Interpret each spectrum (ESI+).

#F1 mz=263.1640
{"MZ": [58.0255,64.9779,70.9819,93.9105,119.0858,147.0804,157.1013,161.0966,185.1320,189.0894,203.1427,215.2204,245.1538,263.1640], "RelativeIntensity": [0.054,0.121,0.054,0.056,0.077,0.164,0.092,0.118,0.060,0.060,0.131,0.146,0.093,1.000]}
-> The ion is C16H23O3+. Eluted at 4.4 min.
Ranked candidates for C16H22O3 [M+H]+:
  COC12CC3=CCCC(C)C3(C)CC1=C(C)C(=O)O2, p=0.10
  something else, p=0.90
Assigned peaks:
  119.0858 C9H11+
  147.0804 C10H11O+
  157.1013 C12H13+
  161.0966 C11H13O+
  185.1320 C14H17+
  203.1427 C14H19O+
  245.1538 C16H21O2+
  263.1640 C16H23O3+ precursor

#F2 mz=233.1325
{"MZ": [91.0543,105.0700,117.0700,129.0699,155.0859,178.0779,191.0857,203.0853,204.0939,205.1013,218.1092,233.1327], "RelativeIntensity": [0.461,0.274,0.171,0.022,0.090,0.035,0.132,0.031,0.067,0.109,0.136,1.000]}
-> The ion is C18H17+. Eluted at 4.4 min.
Assigned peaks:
  91.0543 C7H7+
  105.0700 C8H9+
  117.0700 C9H9+
  129.0699 C10H9+
  155.0859 C12H11+
  191.0857 C15H11+
  203.0853 C16H11+
  204.0939 C16H12+•
  205.1013 C16H13+
  218.1092 C17H14+•
  233.1327 C18H17+ precursor

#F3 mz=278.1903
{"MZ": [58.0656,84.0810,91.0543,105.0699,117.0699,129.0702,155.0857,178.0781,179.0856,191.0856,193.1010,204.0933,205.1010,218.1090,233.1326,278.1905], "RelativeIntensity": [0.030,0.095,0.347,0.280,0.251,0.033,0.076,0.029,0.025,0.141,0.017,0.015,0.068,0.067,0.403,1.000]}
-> [M+H]+ of Amitriptyline (C20H23N); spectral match. CN(C)CCC=C1c2ccccc2CCc2ccccc21. Class: Benzenoids / Dibenzocycloheptenes. Eluted at 4.4 min.
Assigned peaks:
  58.0656 C3H8N+ dimethyliminium
  84.0810 C5H10N+
  91.0543 C7H7+ benzyl/tropylium
  105.0699 C8H9+
  117.0699 C9H9+
  129.0702 C10H9+
  155.0857 C12H11+
  179.0856 C14H11+
  191.0856 C15H11+
  193.1010 C15H13+
  205.1010 C16H13+ (*C=C1c2ccccc2CCc2ccccc21)
  218.1090 C17H14+•
  233.1326 C18H17+
  278.1905 C20H24N+ precursor

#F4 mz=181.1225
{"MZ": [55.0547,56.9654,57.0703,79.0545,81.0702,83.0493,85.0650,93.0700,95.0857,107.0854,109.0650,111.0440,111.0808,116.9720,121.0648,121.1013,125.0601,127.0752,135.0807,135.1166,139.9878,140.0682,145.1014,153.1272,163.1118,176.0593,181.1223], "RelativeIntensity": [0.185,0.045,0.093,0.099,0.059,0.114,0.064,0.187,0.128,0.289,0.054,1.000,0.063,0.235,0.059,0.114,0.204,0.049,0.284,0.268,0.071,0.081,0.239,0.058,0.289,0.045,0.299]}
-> Likely formula C11H16O2 ([M+H]+, ion C11H17O2+). Eluted at 4.6 min.
Assigned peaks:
  55.0547 C4H7+
  57.0703 C4H9+
  79.0545 C6H7+
  81.0702 C6H9+
  83.0493 C5H7O+
  85.0650 C5H9O+
  93.0700 C7H9+
  95.0857 C7H11+
  107.0854 C8H11+
  109.0650 C7H9O+
  111.0440 C6H7O2+
  111.0808 C7H11O+
  121.0648 C8H9O+
  121.1013 C9H13+
  125.0601 C7H9O2+
  127.0752 C7H11O2+
  135.0807 C9H11O+
  135.1166 C10H15+
  145.1014 C11H13+
  153.1272 C10H17O+
  163.1118 C11H15O+
  181.1223 C11H17O2+ precursor

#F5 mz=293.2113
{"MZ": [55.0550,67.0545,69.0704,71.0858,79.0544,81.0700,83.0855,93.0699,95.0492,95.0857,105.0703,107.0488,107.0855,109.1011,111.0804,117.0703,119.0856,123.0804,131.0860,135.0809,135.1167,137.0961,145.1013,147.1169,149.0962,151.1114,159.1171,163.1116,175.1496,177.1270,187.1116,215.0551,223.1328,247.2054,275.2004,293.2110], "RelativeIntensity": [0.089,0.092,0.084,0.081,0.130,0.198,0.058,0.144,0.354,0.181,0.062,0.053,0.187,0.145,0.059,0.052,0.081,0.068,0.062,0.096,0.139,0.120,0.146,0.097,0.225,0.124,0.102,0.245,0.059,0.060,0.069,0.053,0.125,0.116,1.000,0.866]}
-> The ion is C18H29O3+. Eluted at 4.7 min.
Assigned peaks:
  55.0550 C4H7+
  67.0545 C5H7+
  69.0704 C5H9+
  71.0858 C5H11+
  79.0544 C6H7+
  81.0700 C6H9+
  83.0855 C6H11+
  93.0699 C7H9+
  95.0492 C6H7O+
  95.0857 C7H11+
  105.0703 C8H9+
  107.0488 C7H7O+
  107.0855 C8H11+
  109.1011 C8H13+
  111.0804 C7H11O+
  117.0703 C9H9+
  119.0856 C9H11+
  123.0804 C8H11O+
  131.0860 C10H11+
  135.0809 C9H11O+
  135.1167 C10H15+
  137.0961 C9H13O+
  145.1013 C11H13+
  147.1169 C11H15+
  149.0962 C10H13O+
  151.1114 C10H15O+
  159.1171 C12H15+
  163.1116 C11H15O+
  177.1270 C12H17O+
  223.1328 C13H19O3+
  247.2054 C17H27O+
  275.2004 C18H27O2+
  293.2110 C18H29O3+ precursor

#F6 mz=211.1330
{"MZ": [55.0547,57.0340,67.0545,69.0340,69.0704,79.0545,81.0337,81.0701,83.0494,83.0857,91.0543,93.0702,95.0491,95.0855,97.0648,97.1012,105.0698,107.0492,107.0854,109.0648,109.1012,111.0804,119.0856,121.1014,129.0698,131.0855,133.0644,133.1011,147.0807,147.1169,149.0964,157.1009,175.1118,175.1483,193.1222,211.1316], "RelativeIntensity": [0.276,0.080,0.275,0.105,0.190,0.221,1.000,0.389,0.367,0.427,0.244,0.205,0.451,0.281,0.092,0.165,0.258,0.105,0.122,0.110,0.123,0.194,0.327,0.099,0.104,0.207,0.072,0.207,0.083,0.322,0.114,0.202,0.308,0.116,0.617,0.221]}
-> The ion is C12H19O3+. Eluted at 4.7 min.
Assigned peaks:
  55.0547 C4H7+
  57.0340 C3H5O+
  67.0545 C5H7+
  69.0340 C4H5O+
  69.0704 C5H9+
  79.0545 C6H7+
  81.0337 C5H5O+
  81.0701 C6H9+
  83.0494 C5H7O+
  83.0857 C6H11+
  91.0543 C7H7+
  93.0702 C7H9+
  95.0491 C6H7O+
  95.0855 C7H11+
  97.0648 C6H9O+
  97.1012 C7H13+
  105.0698 C8H9+
  107.0492 C7H7O+
  107.0854 C8H11+
  109.0648 C7H9O+
  109.1012 C8H13+
  111.0804 C7H11O+
  119.0856 C9H11+
  121.1014 C9H13+
  129.0698 C10H9+
  131.0855 C10H11+
  133.0644 C9H9O+
  133.1011 C10H13+
  147.0807 C10H11O+
  147.1169 C11H15+
  149.0964 C10H13O+
  157.1009 C12H13+
  175.1118 C12H15O+
  193.1222 C12H17O2+
  211.1316 C12H19O3+ precursor

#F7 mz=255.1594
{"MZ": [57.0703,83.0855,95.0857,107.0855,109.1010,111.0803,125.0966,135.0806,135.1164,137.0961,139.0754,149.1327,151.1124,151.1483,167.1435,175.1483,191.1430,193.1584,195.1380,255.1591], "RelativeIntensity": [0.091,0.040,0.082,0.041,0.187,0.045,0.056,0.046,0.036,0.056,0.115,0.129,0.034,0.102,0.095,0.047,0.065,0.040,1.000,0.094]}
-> Likely formula C14H22O4 ([M+H]+, ion C14H23O4+). Eluted at 4.8 min.
Assigned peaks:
  57.0703 C4H9+
  83.0855 C6H11+
  95.0857 C7H11+
  107.0855 C8H11+
  109.1010 C8H13+
  111.0803 C7H11O+
  125.0966 C8H13O+
  135.0806 C9H11O+
  137.0961 C9H13O+
  139.0754 C8H11O2+
  149.1327 C11H17+
  151.1483 C11H19+
  167.1435 C11H19O+
  175.1483 C13H19+
  191.1430 C13H19O+
  195.1380 C12H19O2+
  255.1591 C14H23O4+ precursor

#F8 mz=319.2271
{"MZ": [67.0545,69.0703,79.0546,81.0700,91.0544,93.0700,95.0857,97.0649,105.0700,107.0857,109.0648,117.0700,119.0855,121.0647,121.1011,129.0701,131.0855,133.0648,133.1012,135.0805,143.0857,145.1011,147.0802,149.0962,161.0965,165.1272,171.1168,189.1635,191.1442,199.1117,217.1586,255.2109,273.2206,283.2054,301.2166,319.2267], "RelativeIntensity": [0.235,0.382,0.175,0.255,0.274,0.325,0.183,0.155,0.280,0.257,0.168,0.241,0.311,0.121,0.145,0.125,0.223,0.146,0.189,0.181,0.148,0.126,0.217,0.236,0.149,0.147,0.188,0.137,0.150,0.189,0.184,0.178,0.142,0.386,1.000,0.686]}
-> The ion is C20H31O3+. Eluted at 4.8 min.
Assigned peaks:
  67.0545 C5H7+
  69.0703 C5H9+
  79.0546 C6H7+
  81.0700 C6H9+
  91.0544 C7H7+
  93.0700 C7H9+
  95.0857 C7H11+
  97.0649 C6H9O+
  105.0700 C8H9+
  107.0857 C8H11+
  109.0648 C7H9O+
  117.0700 C9H9+
  119.0855 C9H11+
  121.0647 C8H9O+
  121.1011 C9H13+
  129.0701 C10H9+
  131.0855 C10H11+
  133.0648 C9H9O+
  133.1012 C10H13+
  135.0805 C9H11O+
  143.0857 C11H11+
  145.1011 C11H13+
  147.0802 C10H11O+
  149.0962 C10H13O+
  161.0965 C11H13O+
  165.1272 C11H17O+
  171.1168 C13H15+
  189.1635 C14H21+
  217.1586 C15H21O+
  255.2109 C19H27+
  273.2206 C19H29O+
  283.2054 C20H27O+
  301.2166 C20H29O2+
  319.2267 C20H31O3+ precursor

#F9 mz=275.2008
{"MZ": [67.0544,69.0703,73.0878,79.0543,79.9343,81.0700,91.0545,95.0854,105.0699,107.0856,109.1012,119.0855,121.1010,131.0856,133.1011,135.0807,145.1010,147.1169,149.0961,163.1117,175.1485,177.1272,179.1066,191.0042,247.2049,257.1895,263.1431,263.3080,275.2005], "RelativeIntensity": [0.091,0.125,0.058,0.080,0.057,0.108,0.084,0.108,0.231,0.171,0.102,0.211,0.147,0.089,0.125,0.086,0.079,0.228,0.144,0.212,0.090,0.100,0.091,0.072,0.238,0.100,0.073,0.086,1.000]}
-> The ion is C18H27O2+. Eluted at 4.8 min.
Assigned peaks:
  67.0544 C5H7+
  69.0703 C5H9+
  79.0543 C6H7+
  81.0700 C6H9+
  91.0545 C7H7+
  95.0854 C7H11+
  105.0699 C8H9+
  107.0856 C8H11+
  109.1012 C8H13+
  119.0855 C9H11+
  121.1010 C9H13+
  131.0856 C10H11+
  133.1011 C10H13+
  135.0807 C9H11O+
  145.1010 C11H13+
  147.1169 C11H15+
  149.0961 C10H13O+
  163.1117 C11H15O+
  175.1485 C13H19+
  177.1272 C12H17O+
  179.1066 C11H15O2+
  247.2049 C17H27O+
  257.1895 C18H25O+
  275.2005 C18H27O2+ precursor

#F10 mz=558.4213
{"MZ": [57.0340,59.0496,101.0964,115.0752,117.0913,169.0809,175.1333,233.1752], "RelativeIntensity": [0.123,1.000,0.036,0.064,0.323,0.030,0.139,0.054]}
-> Best structure, with high confidence: PPG (9), CC(O)COC(C)COC(C)COC(C)COC(C)COC(C)COC(C)COC(C)COC(C)CO (C27H56O10, [M+NH4]+). Likely class: Organooxygen compounds. Eluted at 4.9 min.
Ranked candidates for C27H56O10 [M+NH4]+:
  PPG (9), CC(O)COC(C)COC(C)COC(C)COC(C)COC(C)COC(C)COC(C)COC(C)CO, p=0.97
  something else, p=0.03
Assigned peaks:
  57.0340 C3H5O+
  59.0496 C3H7O+
  115.0752 C6H11O2+
  117.0913 C6H13O2+
  175.1333 C9H19O3+
  233.1752 C12H25O4+

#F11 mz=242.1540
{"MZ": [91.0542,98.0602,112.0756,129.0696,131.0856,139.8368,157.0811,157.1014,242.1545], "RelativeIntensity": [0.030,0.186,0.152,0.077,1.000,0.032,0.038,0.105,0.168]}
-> The ion is C16H20NO+. Eluted at 4.9 min.
Assigned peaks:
  98.0602 C5H8NO+
  112.0756 C6H10NO+
  129.0696 C10H9+
  131.0856 C10H11+
  157.1014 C12H13+
  242.1545 C16H20NO+ precursor

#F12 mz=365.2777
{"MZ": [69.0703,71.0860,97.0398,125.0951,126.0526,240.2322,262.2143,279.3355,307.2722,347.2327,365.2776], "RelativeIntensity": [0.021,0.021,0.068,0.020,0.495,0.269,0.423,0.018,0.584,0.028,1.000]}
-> [M+Na]+ of C19H38N2O3: Lauramidopropyl betaine, CCCCCCCCCCCC(=O)NCCC[N+](C)(C)CC(=O)[O-], or an isomer much like it. Likely class: Carboxylic acids and derivatives. Eluted at 5.0 min.
Ranked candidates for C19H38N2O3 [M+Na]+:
  Lauramidopropyl betaine, CCCCCCCCCCCC(=O)NCCC[N+](C)(C)CC(=O)[O-], p=0.94
  something else, p=0.06
Assigned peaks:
  97.0398 C4H5N2O+
  126.0526 C4H9NNaO2+
  240.2322 C15H30NO+
  262.2143 C15H29NNaO+
  307.2722 C17H36N2NaO+
  365.2776 C19H38N2NaO3+ precursor

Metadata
Source given for the study: environmental samples
Instrument: Q Exactive
Sample: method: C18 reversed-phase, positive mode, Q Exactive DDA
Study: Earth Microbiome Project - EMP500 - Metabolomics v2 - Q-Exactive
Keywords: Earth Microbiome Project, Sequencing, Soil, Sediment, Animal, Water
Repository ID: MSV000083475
